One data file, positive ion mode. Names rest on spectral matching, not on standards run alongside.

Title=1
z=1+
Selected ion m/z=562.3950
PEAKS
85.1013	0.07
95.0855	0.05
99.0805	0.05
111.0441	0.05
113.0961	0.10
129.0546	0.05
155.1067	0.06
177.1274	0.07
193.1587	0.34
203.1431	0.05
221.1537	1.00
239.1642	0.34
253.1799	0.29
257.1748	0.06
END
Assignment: Likely formula C29H52O9 ([M+NH4]+, ion C29H56NO9+). It comes off at 10.2 min.
Fragment ions: m/z 85.1013 C6H13+ | m/z 95.0855 C7H11+ | m/z 99.0805 C6H11O+ | m/z 111.0441 C6H7O2+ | m/z 113.0961 C7H13O+ | m/z 129.0546 C6H9O3+ | m/z 155.1067 C9H15O2+ | m/z 177.1274 C12H17O+ | m/z 193.1587 C13H21O+ | m/z 203.1431 C14H19O+ | m/z 221.1537 C14H21O2+ | m/z 239.1642 C14H23O3+ | m/z 253.1799 C15H25O3+ | m/z 257.1748 C14H25O4+

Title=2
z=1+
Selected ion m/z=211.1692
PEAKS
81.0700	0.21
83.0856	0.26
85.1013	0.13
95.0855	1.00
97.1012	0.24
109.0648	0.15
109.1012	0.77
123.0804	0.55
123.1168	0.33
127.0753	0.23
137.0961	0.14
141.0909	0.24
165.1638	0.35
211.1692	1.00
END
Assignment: Likely formula C13H22O2 ([M+H]+, ion C13H23O2+). It comes off at 10.2 min.
Fragment ions: m/z 81.0700 C6H9+ | m/z 83.0856 C6H11+ | m/z 85.1013 C6H13+ | m/z 95.0855 C7H11+ | m/z 97.1012 C7H13+ | m/z 109.0648 C7H9O+ | m/z 109.1012 C8H13+ | m/z 123.0804 C8H11O+ (C5H12O lost) | m/z 123.1168 C9H15+ (C4H8O2 lost) | m/z 127.0753 C7H11O2+ (C6H12 lost) | m/z 137.0961 C9H13O+ (C4H10O lost) | m/z 141.0909 C8H13O2+ (C5H10 lost) | m/z 165.1638 C12H21+ (CH2O2 lost) | m/z 211.1692 C13H23O2+ (precursor)

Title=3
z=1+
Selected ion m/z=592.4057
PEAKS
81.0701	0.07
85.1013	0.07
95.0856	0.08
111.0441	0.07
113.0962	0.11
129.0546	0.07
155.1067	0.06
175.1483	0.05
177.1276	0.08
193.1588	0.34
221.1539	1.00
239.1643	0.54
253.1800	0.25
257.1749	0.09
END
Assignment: Likely formula C30H54O10 ([M+NH4]+, ion C30H58NO10+). It comes off at 10.2 min.
Fragment ions: m/z 81.0701 C6H9+ | m/z 85.1013 C6H13+ | m/z 95.0856 C7H11+ | m/z 111.0441 C6H7O2+ | m/z 113.0962 C7H13O+ | m/z 129.0546 C6H9O3+ | m/z 155.1067 C9H15O2+ | m/z 175.1483 C13H19+ | m/z 177.1276 C12H17O+ | m/z 193.1588 C13H21O+ | m/z 221.1539 C14H21O2+ | m/z 239.1643 C14H23O3+ | m/z 253.1800 C15H25O3+ | m/z 257.1749 C14H25O4+

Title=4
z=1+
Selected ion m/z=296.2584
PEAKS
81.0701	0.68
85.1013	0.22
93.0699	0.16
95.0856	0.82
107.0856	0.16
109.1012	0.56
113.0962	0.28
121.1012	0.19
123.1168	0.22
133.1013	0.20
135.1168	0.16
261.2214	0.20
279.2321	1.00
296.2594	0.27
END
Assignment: Ion formula C18H34NO2+; adduct and structure open. It comes off at 10.2 min.
Fragment ions: m/z 81.0701 C6H9+ | m/z 85.1013 C6H13+ | m/z 93.0699 C7H9+ | m/z 95.0856 C7H11+ | m/z 107.0856 C8H11+ | m/z 109.1012 C8H13+ | m/z 113.0962 C7H13O+ | m/z 123.1168 C9H15+ | m/z 133.1013 C10H13+ | m/z 135.1168 C10H15+ | m/z 261.2214 C18H29O+ (H2O + NH3 lost) | m/z 279.2321 C18H31O2+ (NH3 lost) | m/z 296.2594 C18H34NO2+ (precursor)

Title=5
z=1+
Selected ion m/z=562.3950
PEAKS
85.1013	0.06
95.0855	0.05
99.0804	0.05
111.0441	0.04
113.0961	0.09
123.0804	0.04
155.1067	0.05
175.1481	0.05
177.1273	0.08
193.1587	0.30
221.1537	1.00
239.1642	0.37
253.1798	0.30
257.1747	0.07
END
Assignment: Likely formula C29H52O9 ([M+NH4]+, ion C29H56NO9+). It comes off at 10.3 min.
Fragment ions: m/z 85.1013 C6H13+ | m/z 95.0855 C7H11+ | m/z 99.0804 C6H11O+ | m/z 111.0441 C6H7O2+ | m/z 113.0961 C7H13O+ | m/z 123.0804 C8H11O+ | m/z 155.1067 C9H15O2+ | m/z 175.1481 C13H19+ | m/z 177.1273 C12H17O+ | m/z 193.1587 C13H21O+ | m/z 221.1537 C14H21O2+ | m/z 239.1642 C14H23O3+ | m/z 253.1798 C15H25O3+ | m/z 257.1747 C14H25O4+

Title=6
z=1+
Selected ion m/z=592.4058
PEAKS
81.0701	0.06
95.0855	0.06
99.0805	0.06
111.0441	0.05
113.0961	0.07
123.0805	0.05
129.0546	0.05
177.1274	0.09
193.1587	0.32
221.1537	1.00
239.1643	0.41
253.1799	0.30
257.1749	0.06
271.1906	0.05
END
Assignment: Likely formula C30H54O10 ([M+NH4]+, ion C30H58NO10+). It comes off at 10.3 min.
Fragment ions: m/z 81.0701 C6H9+ | m/z 95.0855 C7H11+ | m/z 99.0805 C6H11O+ | m/z 111.0441 C6H7O2+ | m/z 113.0961 C7H13O+ | m/z 123.0805 C8H11O+ | m/z 129.0546 C6H9O3+ | m/z 177.1274 C12H17O+ | m/z 193.1587 C13H21O+ | m/z 221.1537 C14H21O2+ | m/z 239.1643 C14H23O3+ | m/z 253.1799 C15H25O3+ | m/z 257.1749 C14H25O4+ | m/z 271.1906 C15H27O4+

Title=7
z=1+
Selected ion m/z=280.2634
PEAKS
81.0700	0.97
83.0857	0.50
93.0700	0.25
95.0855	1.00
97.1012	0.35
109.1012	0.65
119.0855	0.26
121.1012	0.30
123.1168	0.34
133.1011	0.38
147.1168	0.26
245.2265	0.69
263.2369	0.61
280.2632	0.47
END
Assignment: Ion formula C18H34NO+; adduct and structure open. Class: Fatty Acyls. It comes off at 10.3 min.
Fragment ions: m/z 81.0700 C6H9+ | m/z 83.0857 C6H11+ | m/z 93.0700 C7H9+ | m/z 95.0855 C7H11+ | m/z 97.1012 C7H13+ | m/z 109.1012 C8H13+ | m/z 119.0855 C9H11+ | m/z 123.1168 C9H15+ | m/z 133.1011 C10H13+ | m/z 147.1168 C11H15+ | m/z 245.2265 C18H29+ (H2O + NH3 lost) | m/z 263.2369 C18H31O+ (NH3 lost) | m/z 280.2632 C18H34NO+ (precursor)

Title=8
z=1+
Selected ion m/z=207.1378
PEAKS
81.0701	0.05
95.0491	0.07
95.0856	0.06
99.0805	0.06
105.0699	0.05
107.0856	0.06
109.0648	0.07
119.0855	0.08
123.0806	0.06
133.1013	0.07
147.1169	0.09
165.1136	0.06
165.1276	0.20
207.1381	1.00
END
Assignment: Ion formula C13H19O2+; adduct and structure open. It comes off at 10.4 min.
Fragment ions: m/z 81.0701 C6H9+ | m/z 95.0491 C6H7O+ | m/z 95.0856 C7H11+ | m/z 99.0805 C6H11O+ | m/z 105.0699 C8H9+ | m/z 107.0856 C8H11+ | m/z 109.0648 C7H9O+ (C6H10O lost) | m/z 119.0855 C9H11+ (C4H8O2 lost) | m/z 123.0806 C8H11O+ (C5H8O lost) | m/z 133.1013 C10H13+ (C3H6O2 lost) | m/z 147.1169 C11H15+ (C2H4O2 lost) | m/z 165.1276 C11H17O+ (C2H2O lost) | m/z 207.1381 C13H19O2+ (precursor)

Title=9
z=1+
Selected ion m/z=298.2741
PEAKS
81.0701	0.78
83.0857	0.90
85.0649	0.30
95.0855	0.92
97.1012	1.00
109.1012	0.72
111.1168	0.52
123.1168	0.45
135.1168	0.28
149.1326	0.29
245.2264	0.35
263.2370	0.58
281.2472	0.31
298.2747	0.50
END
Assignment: Ion formula C18H36NO2+; adduct and structure open. Class: Fatty Acyls. It comes off at 10.4 min.
Fragment ions: m/z 81.0701 C6H9+ | m/z 83.0857 C6H11+ | m/z 85.0649 C5H9O+ | m/z 95.0855 C7H11+ | m/z 97.1012 C7H13+ | m/z 109.1012 C8H13+ | m/z 111.1168 C8H15+ | m/z 123.1168 C9H15+ | m/z 135.1168 C10H15+ | m/z 149.1326 C11H17+ | m/z 245.2264 C18H29+ (2 H2O + NH3 lost) | m/z 263.2370 C18H31O+ (H2O + NH3 lost) | m/z 281.2472 C18H33O2+ (NH3 lost) | m/z 298.2747 C18H36NO2+ (precursor)

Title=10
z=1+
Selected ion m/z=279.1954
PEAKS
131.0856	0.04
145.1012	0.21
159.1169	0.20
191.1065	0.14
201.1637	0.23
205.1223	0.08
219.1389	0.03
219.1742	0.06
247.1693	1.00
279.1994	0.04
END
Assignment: Ion formula C17H27O3+; adduct and structure open. It comes off at 10.4 min.
Fragment ions: m/z 145.1012 C11H13+ | m/z 159.1169 C12H15+ | m/z 191.1065 C12H15O2+ (C5H12O lost) | m/z 201.1637 C15H21+ (C2H6O3 lost) | m/z 205.1223 C13H17O2+ (C4H10O lost) | m/z 219.1742 C15H23O+ (C2H4O2 lost) | m/z 247.1693 C16H23O2+ (CH4O lost)

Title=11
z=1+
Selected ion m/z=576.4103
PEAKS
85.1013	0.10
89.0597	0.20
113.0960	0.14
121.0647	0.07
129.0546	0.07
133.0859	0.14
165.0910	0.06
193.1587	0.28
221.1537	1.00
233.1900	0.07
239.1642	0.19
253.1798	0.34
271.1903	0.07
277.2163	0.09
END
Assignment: Likely formula C30H54O9 ([M+NH4]+, ion C30H58NO9+). It comes off at 10.5 min.
Fragment ions: m/z 85.1013 C6H13+ | m/z 89.0597 C4H9O2+ | m/z 113.0960 C7H13O+ | m/z 121.0647 C8H9O+ | m/z 129.0546 C6H9O3+ | m/z 133.0859 C6H13O3+ | m/z 165.0910 C10H13O2+ | m/z 193.1587 C13H21O+ | m/z 221.1537 C14H21O2+ | m/z 233.1900 C16H25O+ | m/z 239.1642 C14H23O3+ | m/z 253.1798 C15H25O3+ | m/z 271.1903 C15H27O4+ | m/z 277.2163 C18H29O2+

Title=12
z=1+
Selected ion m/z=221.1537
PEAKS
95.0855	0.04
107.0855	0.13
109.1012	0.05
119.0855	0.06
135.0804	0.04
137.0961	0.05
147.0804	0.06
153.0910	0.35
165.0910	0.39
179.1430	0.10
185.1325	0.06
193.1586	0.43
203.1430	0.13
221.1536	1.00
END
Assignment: Ion formula C14H21O2+; adduct and structure open. It comes off at 10.6 min.
Fragment ions: m/z 95.0855 C7H11+ | m/z 107.0855 C8H11+ | m/z 109.1012 C8H13+ | m/z 119.0855 C9H11+ | m/z 135.0804 C9H11O+ (C5H10O lost) | m/z 137.0961 C9H13O+ (C5H8O lost) | m/z 147.0804 C10H11O+ (C4H10O lost) | m/z 153.0910 C9H13O2+ (C5H8 lost) | m/z 165.0910 C10H13O2+ (C4H8 lost) | m/z 179.1430 C12H19O+ (C2H2O lost) | m/z 185.1325 C14H17+ (2 H2O lost) | m/z 193.1586 C13H21O+ (CO lost) | m/z 203.1430 C14H19O+ (H2O lost) | m/z 221.1536 C14H21O2+ (precursor)

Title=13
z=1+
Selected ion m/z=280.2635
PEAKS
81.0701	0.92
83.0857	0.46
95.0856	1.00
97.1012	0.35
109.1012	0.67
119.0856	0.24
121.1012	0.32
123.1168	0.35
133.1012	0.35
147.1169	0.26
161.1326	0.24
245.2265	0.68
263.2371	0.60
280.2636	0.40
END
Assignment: Ion formula C18H34NO+; adduct and structure open. Class: Fatty Acyls. It comes off at 10.6 min.
Fragment ions: m/z 81.0701 C6H9+ | m/z 83.0857 C6H11+ | m/z 95.0856 C7H11+ | m/z 97.1012 C7H13+ | m/z 109.1012 C8H13+ | m/z 119.0856 C9H11+ | m/z 123.1168 C9H15+ | m/z 133.1012 C10H13+ | m/z 147.1169 C11H15+ | m/z 245.2265 C18H29+ (H2O + NH3 lost) | m/z 263.2371 C18H31O+ (NH3 lost) | m/z 280.2636 C18H34NO+ (precursor)

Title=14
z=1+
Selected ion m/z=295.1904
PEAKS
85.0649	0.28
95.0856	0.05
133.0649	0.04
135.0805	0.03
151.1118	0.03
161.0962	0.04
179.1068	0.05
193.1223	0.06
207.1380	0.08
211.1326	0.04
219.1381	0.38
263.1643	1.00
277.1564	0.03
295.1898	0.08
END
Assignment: Likely formula C17H26O4 ([M+H]+, ion C17H27O4+). It comes off at 10.6 min.
Fragment ions: m/z 85.0649 C5H9O+ | m/z 95.0856 C7H11+ | m/z 179.1068 C11H15O2+ | m/z 193.1223 C12H17O2+ | m/z 207.1380 C13H19O2+ (C4H8O2 lost) | m/z 211.1326 C12H19O3+ (C5H8O lost) | m/z 219.1381 C14H19O2+ (C3H8O2 lost) | m/z 263.1643 C16H23O3+ (CH4O lost) | m/z 295.1898 C17H27O4+ (precursor)

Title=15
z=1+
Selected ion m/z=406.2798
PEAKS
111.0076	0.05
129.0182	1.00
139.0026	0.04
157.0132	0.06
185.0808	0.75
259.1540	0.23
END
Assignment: Likely formula C20H36O7 ([M+NH4]+, ion C20H40NO7+). Class: Carboxylic acids and derivatives. It comes off at 10.6 min.
Fragment ions: m/z 111.0076 C5H3O3+ | m/z 129.0182 C5H5O4+ | m/z 157.0132 C6H5O5+ | m/z 185.0808 C9H13O4+ | m/z 259.1540 C13H23O5+
Chance of each structure for C20H36O7 [M+NH4]+: CCCCCCOC(=O)C(O)(CC(=O)OCCCC)CC(=O)OCCCC (28%) | CCCCCCOC(=O)CC(O)(CC(=O)OCCCC)C(=O)OCCCC (in silico) (15%) | tributyl 2-ethoxypropane-1,2,3-tricarboxylate, CCCCOC(=O)CC(CC(=O)OCCCC)(OCC)C(=O)OCCCC (4%) | something else (53%)

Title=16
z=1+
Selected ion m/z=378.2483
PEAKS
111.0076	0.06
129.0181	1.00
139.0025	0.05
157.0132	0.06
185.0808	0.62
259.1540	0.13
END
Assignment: Level 2: Tributyl citrate | C18H32O7 | [M+NH4]+ | CCCCOC(=O)CC(O)(CC(=O)OCCCC)C(=O)OCCCC. Belongs to Organic acids and derivatives / Carboxylic acids and derivatives. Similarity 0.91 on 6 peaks. It comes off at 10.6 min.
Fragment ions: m/z 111.0076 C5H3O3+ | m/z 129.0181 C5H5O4+ | m/z 157.0132 C6H5O5+ | m/z 185.0808 C9H13O4+ | m/z 259.1540 C13H23O5+

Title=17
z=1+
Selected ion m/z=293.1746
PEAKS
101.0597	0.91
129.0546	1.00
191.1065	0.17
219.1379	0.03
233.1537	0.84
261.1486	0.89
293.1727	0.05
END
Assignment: Likely formula C17H24O4 ([M+H]+, ion C17H25O4+). It comes off at 10.7 min.
Fragment ions: m/z 101.0597 C5H9O2+ | m/z 129.0546 C6H9O3+ | m/z 191.1065 C12H15O2+ | m/z 233.1537 C15H21O2+ (C2H4O2 lost) | m/z 261.1486 C16H21O3+ (CH4O lost) | m/z 293.1727 C17H25O4+ (precursor)
Chance of each structure for C17H24O4 [M+H]+: COC(=O)CCCC(=O)c1cc(C(C)C)c(OC)cc1C (11%) | methyl 5-(4-ethoxy-2,3,6-trimethylphenyl)-5-oxopentanoate, CCOc1cc(C)c(C(=O)CCCC(=O)OC)c(C)c1C (6%) | something else (83%)

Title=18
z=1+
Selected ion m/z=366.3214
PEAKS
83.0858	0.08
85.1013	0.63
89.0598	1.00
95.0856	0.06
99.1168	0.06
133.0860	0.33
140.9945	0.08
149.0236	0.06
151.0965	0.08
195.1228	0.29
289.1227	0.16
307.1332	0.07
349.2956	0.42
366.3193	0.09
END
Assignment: Likely formula C19H40O5 ([M+NH4]+, ion C19H44NO5+). Class: Organooxygen compounds. It comes off at 10.8 min.
Fragment ions: m/z 83.0858 C6H11+ | m/z 85.1013 C6H13+ | m/z 95.0856 C7H11+ | m/z 99.1168 C7H15+ | m/z 151.0965 C6H15O4+ | m/z 195.1228 C8H19O5+ | m/z 349.2956 C19H41O5+ (NH3 lost) | m/z 366.3193 C19H44NO5+ (precursor)

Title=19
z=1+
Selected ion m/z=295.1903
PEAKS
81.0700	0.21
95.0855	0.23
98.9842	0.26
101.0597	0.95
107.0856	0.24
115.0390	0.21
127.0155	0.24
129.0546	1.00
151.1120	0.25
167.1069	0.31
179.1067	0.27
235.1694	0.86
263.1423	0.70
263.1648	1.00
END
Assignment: Likely formula C17H26O4 ([M+H]+, ion C17H27O4+). It comes off at 10.8 min.
Fragment ions: m/z 81.0700 C6H9+ | m/z 95.0855 C7H11+ | m/z 101.0597 C5H9O2+ | m/z 107.0856 C8H11+ | m/z 115.0390 C5H7O3+ | m/z 129.0546 C6H9O3+ | m/z 151.1120 C10H15O+ | m/z 167.1069 C10H15O2+ | m/z 179.1067 C11H15O2+ | m/z 235.1694 C15H23O2+ (C2H4O2 lost) | m/z 263.1648 C16H23O3+ (CH4O lost)

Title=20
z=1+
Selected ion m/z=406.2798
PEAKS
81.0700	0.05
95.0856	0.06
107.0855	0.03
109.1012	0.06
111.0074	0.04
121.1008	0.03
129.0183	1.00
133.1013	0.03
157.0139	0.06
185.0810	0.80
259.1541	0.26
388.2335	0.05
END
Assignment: Likely formula C20H36O7 ([M+NH4]+, ion C20H40NO7+). Class: Carboxylic acids and derivatives. It comes off at 10.8 min.
Fragment ions: m/z 81.0700 C6H9+ | m/z 95.0856 C7H11+ | m/z 109.1012 C8H13+ | m/z 111.0074 C5H3O3+ | m/z 129.0183 C5H5O4+ | m/z 157.0139 C6H5O5+ | m/z 185.0810 C9H13O4+ | m/z 259.1541 C13H23O5+
Chance of each structure for C20H36O7 [M+NH4]+: CCCCCCOC(=O)C(O)(CC(=O)OCCCC)CC(=O)OCCCC (28%) | CCCCCCOC(=O)CC(O)(CC(=O)OCCCC)C(=O)OCCCC (in silico) (15%) | tributyl 2-ethoxypropane-1,2,3-tricarboxylate, CCCCOC(=O)CC(CC(=O)OCCCC)(OCC)C(=O)OCCCC (4%) | something else (53%)

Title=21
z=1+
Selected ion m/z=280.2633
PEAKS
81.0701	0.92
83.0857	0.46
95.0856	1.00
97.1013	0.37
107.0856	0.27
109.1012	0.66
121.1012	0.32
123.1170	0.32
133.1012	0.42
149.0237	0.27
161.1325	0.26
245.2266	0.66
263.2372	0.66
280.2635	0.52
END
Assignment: Ion formula C18H34NO+; adduct and structure open. It comes off at 10.8 min.
Fragment ions: m/z 81.0701 C6H9+ | m/z 83.0857 C6H11+ | m/z 95.0856 C7H11+ | m/z 97.1013 C7H13+ | m/z 107.0856 C8H11+ | m/z 109.1012 C8H13+ | m/z 123.1170 C9H15+ | m/z 133.1012 C10H13+ | m/z 245.2266 C18H29+ (H2O + NH3 lost) | m/z 263.2372 C18H31O+ (NH3 lost) | m/z 280.2635 C18H34NO+ (precursor)

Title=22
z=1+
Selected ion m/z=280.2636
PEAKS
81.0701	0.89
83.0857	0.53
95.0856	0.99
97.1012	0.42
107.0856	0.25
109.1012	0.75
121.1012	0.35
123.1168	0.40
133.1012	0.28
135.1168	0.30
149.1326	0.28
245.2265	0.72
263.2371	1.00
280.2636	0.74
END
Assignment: Ion formula C18H34NO+; adduct and structure open. Class: Fatty Acyls. It comes off at 11.0 min.
Fragment ions: m/z 81.0701 C6H9+ | m/z 83.0857 C6H11+ | m/z 95.0856 C7H11+ | m/z 97.1012 C7H13+ | m/z 107.0856 C8H11+ | m/z 109.1012 C8H13+ | m/z 123.1168 C9H15+ | m/z 133.1012 C10H13+ | m/z 135.1168 C10H15+ | m/z 149.1326 C11H17+ | m/z 245.2265 C18H29+ (H2O + NH3 lost) | m/z 263.2371 C18H31O+ (NH3 lost) | m/z 280.2636 C18H34NO+ (precursor)

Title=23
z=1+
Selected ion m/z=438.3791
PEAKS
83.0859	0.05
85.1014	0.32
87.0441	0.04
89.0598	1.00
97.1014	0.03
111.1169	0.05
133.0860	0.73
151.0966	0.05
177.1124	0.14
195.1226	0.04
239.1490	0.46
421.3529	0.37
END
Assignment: Likely formula C23H48O6 ([M+NH4]+, ion C23H52NO6+). Class: Organooxygen compounds. It comes off at 11.0 min.
Fragment ions: m/z 83.0859 C6H11+ | m/z 85.1014 C6H13+ | m/z 87.0441 C4H7O2+ | m/z 111.1169 C8H15+ | m/z 151.0966 C6H15O4+ | m/z 195.1226 C8H19O5+ | m/z 239.1490 C10H23O6+ | m/z 421.3529 C23H49O6+ (NH3 lost)
Chance of each structure for C23H48O6 [M+NH4]+: 2-[2-[2-[2-(2-tridecoxyethoxy)ethoxy]ethoxy]ethoxy]ethanol, CCCCCCCCCCCCCOCCOCCOCCOCCOCCO (30%) | something else (70%)

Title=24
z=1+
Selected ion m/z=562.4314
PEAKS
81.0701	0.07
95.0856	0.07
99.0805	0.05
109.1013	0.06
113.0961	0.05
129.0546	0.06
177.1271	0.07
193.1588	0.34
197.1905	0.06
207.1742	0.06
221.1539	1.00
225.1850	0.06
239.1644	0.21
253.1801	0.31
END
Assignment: Likely formula C30H56O8 ([M+NH4]+, ion C30H60NO8+). It comes off at 11.0 min.
Fragment ions: m/z 81.0701 C6H9+ | m/z 95.0856 C7H11+ | m/z 99.0805 C6H11O+ | m/z 109.1013 C8H13+ | m/z 113.0961 C7H13O+ | m/z 129.0546 C6H9O3+ | m/z 177.1271 C12H17O+ | m/z 193.1588 C13H21O+ | m/z 197.1905 C13H25O+ | m/z 207.1742 C14H23O+ | m/z 221.1539 C14H21O2+ | m/z 225.1850 C14H25O2+ | m/z 239.1644 C14H23O3+ | m/z 253.1801 C15H25O3+

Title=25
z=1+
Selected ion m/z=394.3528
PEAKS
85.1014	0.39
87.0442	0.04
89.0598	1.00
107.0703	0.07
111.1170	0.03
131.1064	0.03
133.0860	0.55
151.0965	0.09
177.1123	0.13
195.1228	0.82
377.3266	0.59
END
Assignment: Likely formula C21H44O5 ([M+NH4]+, ion C21H48NO5+). Class: Organooxygen compounds. It comes off at 11.0 min.
Fragment ions: m/z 85.1014 C6H13+ | m/z 107.0703 C4H11O3+ | m/z 151.0965 C6H15O4+ | m/z 195.1228 C8H19O5+ | m/z 377.3266 C21H45O5+ (NH3 lost)
Chance of each structure for C21H44O5 [M+NH4]+: 2-[2-[2-(2-tridecoxyethoxy)ethoxy]ethoxy]ethanol, CCCCCCCCCCCCCOCCOCCOCCOCCO (13%) | 2-[2-[2-(2-tridecan-7-yloxyethoxy)ethoxy]ethoxy]ethanol, CCCCCCC(CCCCCC)OCCOCCOCCOCCO (6%) | CCCCCCCCCCCC(C)OCCOCCOCCOCCO (in silico) (4%) | something else (77%)

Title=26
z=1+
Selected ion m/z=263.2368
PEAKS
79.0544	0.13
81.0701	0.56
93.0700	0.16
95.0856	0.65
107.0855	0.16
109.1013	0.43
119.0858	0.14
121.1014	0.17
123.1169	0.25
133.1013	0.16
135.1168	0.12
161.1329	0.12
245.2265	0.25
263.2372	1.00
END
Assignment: Ion formula C18H31O+; adduct and structure open. It comes off at 11.1 min.
Fragment ions: m/z 79.0544 C6H7+ | m/z 81.0701 C6H9+ | m/z 93.0700 C7H9+ | m/z 95.0856 C7H11+ | m/z 107.0855 C8H11+ | m/z 109.1013 C8H13+ | m/z 119.0858 C9H11+ | m/z 123.1169 C9H15+ | m/z 133.1013 C10H13+ | m/z 135.1168 C10H15+ | m/z 161.1329 C12H17+ | m/z 245.2265 C18H29+ (H2O lost) | m/z 263.2372 C18H31O+ (precursor)

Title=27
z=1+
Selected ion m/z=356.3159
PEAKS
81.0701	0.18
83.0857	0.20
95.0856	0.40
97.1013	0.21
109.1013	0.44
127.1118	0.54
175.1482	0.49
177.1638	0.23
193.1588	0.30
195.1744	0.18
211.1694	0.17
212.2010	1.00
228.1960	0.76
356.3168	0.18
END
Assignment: Ion formula C21H42NO3+; adduct and structure open. It comes off at 11.1 min.
Fragment ions: m/z 81.0701 C6H9+ | m/z 83.0857 C6H11+ | m/z 95.0856 C7H11+ | m/z 97.1013 C7H13+ | m/z 109.1013 C8H13+ | m/z 127.1118 C8H15O+ | m/z 175.1482 C13H19+ | m/z 177.1638 C13H21+ | m/z 193.1588 C13H21O+ | m/z 195.1744 C13H23O+ | m/z 211.1694 C13H23O2+ | m/z 212.2010 C13H26NO+ | m/z 228.1960 C13H26NO2+ | m/z 356.3168 C21H42NO3+ (precursor)

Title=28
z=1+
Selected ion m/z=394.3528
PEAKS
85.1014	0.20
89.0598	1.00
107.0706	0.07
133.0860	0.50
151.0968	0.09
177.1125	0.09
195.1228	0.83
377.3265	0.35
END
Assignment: Likely formula C21H44O5 ([M+NH4]+, ion C21H48NO5+). Class: Organooxygen compounds. It comes off at 11.1 min.
Fragment ions: m/z 85.1014 C6H13+ | m/z 107.0706 C4H11O3+ | m/z 151.0968 C6H15O4+ | m/z 195.1228 C8H19O5+ | m/z 377.3265 C21H45O5+ (NH3 lost)
Chance of each structure for C21H44O5 [M+NH4]+: 2-[2-[2-(2-tridecoxyethoxy)ethoxy]ethoxy]ethanol, CCCCCCCCCCCCCOCCOCCOCCOCCO (13%) | 2-[2-[2-(2-tridecan-7-yloxyethoxy)ethoxy]ethoxy]ethanol, CCCCCCC(CCCCCC)OCCOCCOCCOCCO (6%) | CCCCCCCCCCCC(C)OCCOCCOCCOCCO (in silico) (4%) | something else (77%)

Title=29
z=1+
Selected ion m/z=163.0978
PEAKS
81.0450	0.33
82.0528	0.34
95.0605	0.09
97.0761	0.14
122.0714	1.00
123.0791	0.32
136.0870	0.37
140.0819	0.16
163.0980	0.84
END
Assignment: Ion formula C8H11N4+; adduct and structure open. It comes off at 11.1 min.
Fragment ions: m/z 81.0450 C4H5N2+ (C4H6N2 lost) | m/z 95.0605 C5H7N2+ (C3H4N2 lost) | m/z 97.0761 C5H9N2+ (C3H2N2 lost) | m/z 122.0714 C6H8N3+ (C2H3N lost) | m/z 123.0791 C6H9N3+• | m/z 136.0870 C7H10N3+ (HCN lost) | m/z 163.0980 C8H11N4+ (precursor)

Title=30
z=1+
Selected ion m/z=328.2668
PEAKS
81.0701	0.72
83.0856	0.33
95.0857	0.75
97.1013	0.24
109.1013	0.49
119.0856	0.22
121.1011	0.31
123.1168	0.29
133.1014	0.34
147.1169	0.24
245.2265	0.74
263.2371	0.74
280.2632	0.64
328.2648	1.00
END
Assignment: No confident match or formula. It comes off at 11.1 min.

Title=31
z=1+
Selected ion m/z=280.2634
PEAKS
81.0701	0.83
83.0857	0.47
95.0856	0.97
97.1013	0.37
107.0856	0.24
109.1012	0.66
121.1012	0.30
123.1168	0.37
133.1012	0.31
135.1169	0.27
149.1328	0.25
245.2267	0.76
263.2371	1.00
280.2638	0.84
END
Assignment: Ion formula C18H34NO+; adduct and structure open. Class: Fatty Acyls. It comes off at 11.1 min.
Fragment ions: m/z 81.0701 C6H9+ | m/z 83.0857 C6H11+ | m/z 95.0856 C7H11+ | m/z 97.1013 C7H13+ | m/z 107.0856 C8H11+ | m/z 109.1012 C8H13+ | m/z 123.1168 C9H15+ | m/z 133.1012 C10H13+ | m/z 135.1169 C10H15+ | m/z 149.1328 C11H17+ | m/z 245.2267 C18H29+ (H2O + NH3 lost) | m/z 263.2371 C18H31O+ (NH3 lost) | m/z 280.2638 C18H34NO+ (precursor)

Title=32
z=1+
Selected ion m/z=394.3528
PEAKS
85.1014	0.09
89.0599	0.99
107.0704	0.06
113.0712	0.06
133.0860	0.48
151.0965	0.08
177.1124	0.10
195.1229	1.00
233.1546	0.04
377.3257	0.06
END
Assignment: Likely formula C21H44O5 ([M+NH4]+, ion C21H48NO5+). Class: Organooxygen compounds. It comes off at 11.2 min.
Fragment ions: m/z 85.1014 C6H13+ | m/z 107.0704 C4H11O3+ | m/z 151.0965 C6H15O4+ | m/z 195.1229 C8H19O5+ | m/z 377.3257 C21H45O5+ (NH3 lost)
Chance of each structure for C21H44O5 [M+NH4]+: 2-[2-[2-(2-tridecoxyethoxy)ethoxy]ethoxy]ethanol, CCCCCCCCCCCCCOCCOCCOCCOCCO (13%) | 2-[2-[2-(2-tridecan-7-yloxyethoxy)ethoxy]ethoxy]ethanol, CCCCCCC(CCCCCC)OCCOCCOCCOCCO (6%) | CCCCCCCCCCCC(C)OCCOCCOCCOCCO (in silico) (4%) | something else (77%)

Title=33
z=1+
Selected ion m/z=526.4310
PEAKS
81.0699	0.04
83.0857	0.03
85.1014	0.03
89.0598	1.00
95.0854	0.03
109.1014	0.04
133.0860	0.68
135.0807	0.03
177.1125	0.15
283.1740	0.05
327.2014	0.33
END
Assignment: Likely formula C27H56O8 ([M+NH4]+, ion C27H60NO8+). Class: Organooxygen compounds. It comes off at 11.2 min.
Fragment ions: m/z 81.0699 C6H9+ | m/z 327.2014 C14H31O8+
Chance of each structure for C27H56O8 [M+NH4]+: CCCCCCCCCCCCCOCCOCCOCCOCCOCCOCCOCCO (19%) | CCCCCCCCCCCC(C)OCCOCCOCCOCCOCCOCCOCCO (in silico) (10%) | something else (71%)

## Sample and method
Source given for the study: environmental samples
Instrument: Q Exactive
Study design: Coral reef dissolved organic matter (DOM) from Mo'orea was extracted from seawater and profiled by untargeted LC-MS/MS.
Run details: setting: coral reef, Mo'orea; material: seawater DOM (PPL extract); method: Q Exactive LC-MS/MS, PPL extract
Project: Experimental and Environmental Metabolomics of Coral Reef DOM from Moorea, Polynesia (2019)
